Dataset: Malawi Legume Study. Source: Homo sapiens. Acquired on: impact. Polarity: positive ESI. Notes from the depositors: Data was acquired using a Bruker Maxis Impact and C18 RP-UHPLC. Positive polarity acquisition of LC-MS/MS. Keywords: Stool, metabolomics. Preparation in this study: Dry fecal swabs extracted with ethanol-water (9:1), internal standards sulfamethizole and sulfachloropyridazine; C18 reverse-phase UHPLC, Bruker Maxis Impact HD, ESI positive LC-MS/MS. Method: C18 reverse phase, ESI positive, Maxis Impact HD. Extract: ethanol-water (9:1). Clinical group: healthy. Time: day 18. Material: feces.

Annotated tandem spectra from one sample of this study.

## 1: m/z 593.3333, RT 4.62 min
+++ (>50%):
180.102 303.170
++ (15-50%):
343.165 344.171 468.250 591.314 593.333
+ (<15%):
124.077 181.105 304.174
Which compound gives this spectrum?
Likely formula C33H44N4O6 ([M+H]+, ion C33H45N4O6+). Likely class: Tetrapyrroles and derivatives. Estimated probability 0.98.
Ranked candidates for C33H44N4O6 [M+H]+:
Urobilinogen, CCC1=C(C)C(Cc2[nH]c(Cc3[nH]c(CC4NC(=O)C(C)=C4CC)c(C)c3CCC(=O)O)c(CCC(=O)O)c2C)NC1=O (47%)
CCC1=C(C)C(Cc2[nH]c(Cc3[nH]c(CC4NC(=O)C(CC)=C4C)c(C)c3CCC(=O)O)c(CCC(=O)O)c2C)NC1=O (14%)
other (39%)
Peak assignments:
124.077: C7H10NO+
180.102: C10H14NO2+
593.333: C33H45N4O6+ (precursor)

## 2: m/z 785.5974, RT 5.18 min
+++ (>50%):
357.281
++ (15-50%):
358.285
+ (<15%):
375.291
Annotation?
The ion is C48H81O8+. Likely class: Steroids and steroid derivatives. Estimated probability 1.00.
Peak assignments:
357.281: C24H37O2+
375.291: C24H39O3+

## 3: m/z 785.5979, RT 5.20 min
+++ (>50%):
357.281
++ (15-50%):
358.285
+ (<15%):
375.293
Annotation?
The ion is C48H81O8+. Estimated probability 1.00.
Peak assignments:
357.281: C24H37O2+
375.293: C24H39O3+

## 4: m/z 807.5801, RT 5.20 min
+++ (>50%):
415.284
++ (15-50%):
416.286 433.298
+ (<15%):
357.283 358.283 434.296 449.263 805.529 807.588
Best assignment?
The ion is C48H80NaO8+. Estimated probability 1.00.
Peak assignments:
357.283: C24H37O2+
449.263: C27H38NaO4+
807.588: C48H80NaO8+ (precursor)

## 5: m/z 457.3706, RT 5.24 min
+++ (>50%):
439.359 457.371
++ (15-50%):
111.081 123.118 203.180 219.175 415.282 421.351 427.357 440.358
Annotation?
The ion is C30H49O3+. Estimated probability 0.98.
Peak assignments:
111.081: C7H11O+
123.118: C9H15+
203.180: C15H23+
219.175: C15H23O+
421.351: C30H45O+ (2 H2O lost)
427.357: C29H47O2+ (CH2O lost)
439.359: C30H47O2+ (H2O lost)
457.371: C30H49O3+ (precursor)
